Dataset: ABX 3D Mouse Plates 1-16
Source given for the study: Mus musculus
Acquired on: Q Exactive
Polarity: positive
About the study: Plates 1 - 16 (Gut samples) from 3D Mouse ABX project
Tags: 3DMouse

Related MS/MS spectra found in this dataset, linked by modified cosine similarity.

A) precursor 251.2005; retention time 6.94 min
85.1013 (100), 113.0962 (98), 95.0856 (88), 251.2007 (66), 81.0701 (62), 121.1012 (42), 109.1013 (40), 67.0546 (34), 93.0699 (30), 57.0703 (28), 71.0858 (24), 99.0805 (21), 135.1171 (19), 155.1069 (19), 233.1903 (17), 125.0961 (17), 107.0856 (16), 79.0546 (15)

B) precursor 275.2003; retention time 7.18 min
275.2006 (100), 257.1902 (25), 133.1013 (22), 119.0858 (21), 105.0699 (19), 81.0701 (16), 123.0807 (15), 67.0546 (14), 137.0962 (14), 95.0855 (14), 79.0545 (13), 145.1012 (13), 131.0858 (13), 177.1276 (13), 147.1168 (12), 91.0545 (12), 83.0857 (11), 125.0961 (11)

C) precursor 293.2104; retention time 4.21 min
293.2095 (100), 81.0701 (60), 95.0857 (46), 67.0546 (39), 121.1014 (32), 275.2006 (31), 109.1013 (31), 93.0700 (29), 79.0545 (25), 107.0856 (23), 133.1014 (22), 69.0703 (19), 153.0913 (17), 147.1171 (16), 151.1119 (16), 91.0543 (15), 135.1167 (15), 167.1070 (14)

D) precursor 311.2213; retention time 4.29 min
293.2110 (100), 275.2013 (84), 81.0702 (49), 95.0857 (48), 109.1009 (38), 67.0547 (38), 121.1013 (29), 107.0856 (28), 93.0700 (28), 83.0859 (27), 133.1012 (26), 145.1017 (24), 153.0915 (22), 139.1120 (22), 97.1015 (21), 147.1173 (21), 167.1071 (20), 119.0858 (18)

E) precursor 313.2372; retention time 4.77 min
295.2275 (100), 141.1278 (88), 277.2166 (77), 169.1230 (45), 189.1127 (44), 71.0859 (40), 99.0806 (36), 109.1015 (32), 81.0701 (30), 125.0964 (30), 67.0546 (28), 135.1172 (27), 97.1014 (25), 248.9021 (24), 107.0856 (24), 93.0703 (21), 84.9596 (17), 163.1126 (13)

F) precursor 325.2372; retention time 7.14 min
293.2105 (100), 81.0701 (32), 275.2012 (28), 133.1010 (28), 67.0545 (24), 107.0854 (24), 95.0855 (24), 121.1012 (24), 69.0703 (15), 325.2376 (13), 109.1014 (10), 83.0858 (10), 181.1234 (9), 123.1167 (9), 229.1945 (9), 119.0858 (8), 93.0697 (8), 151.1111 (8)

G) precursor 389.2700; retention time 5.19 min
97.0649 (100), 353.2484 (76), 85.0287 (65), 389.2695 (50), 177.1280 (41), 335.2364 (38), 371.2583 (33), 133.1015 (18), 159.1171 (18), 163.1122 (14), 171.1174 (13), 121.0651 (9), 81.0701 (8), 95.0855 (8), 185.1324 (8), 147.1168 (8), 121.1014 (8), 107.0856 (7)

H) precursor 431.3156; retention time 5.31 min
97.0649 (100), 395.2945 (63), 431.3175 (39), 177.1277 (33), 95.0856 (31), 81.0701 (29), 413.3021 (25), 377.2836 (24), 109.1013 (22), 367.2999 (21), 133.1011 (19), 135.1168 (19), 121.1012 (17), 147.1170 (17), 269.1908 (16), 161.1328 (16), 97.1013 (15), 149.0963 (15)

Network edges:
D vs C: delta m/z 18.0109, +H2O
C vs B: delta m/z 18.0101, +H2O
F vs D: delta m/z 14.0159, +CH2
E vs D: delta m/z 2.0159, +H2
H vs D: delta m/z 120.0943, +C9H12
B vs A: delta m/z 23.9998, +C2
H vs G: delta m/z 42.0456, +C3H6

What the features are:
C: Lipid FA 18:2;O3 (C18H32O5, [M+H-2H2O]+), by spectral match. Only the carbons, unsaturation and extra oxygens of the chain are known.
D: Main product ions: 293.2110 C18H29O3+, 275.2013 C18H27O2+, 81.0702 C6H9+. The ion is C18H31O4+.
B: The ion is C18H27O2+. Class: Fatty Acyls.
F: The ion is C19H33O4+.
E: The ion is C18H33O4+.
H: Assigned ions: 395.2945 C27H39O2+, 377.2836 C27H37O+, 177.1277 C12H17O+, 97.0649 C6H9O+, 95.0856 C7H11+, 81.0701 C6H9+. [M+H]+ of C27H42O4: CC(CCCC(C)C1CCC2C3C(O)CC4=CC(=O)CCC4(C)C3CCC12C)C(=O)O, or an isomer much like it. Class: Steroids and steroid derivatives.
A: The ion is C16H27O2+.
G: The ion is C24H37O4+. Class: Steroids and steroid derivatives.
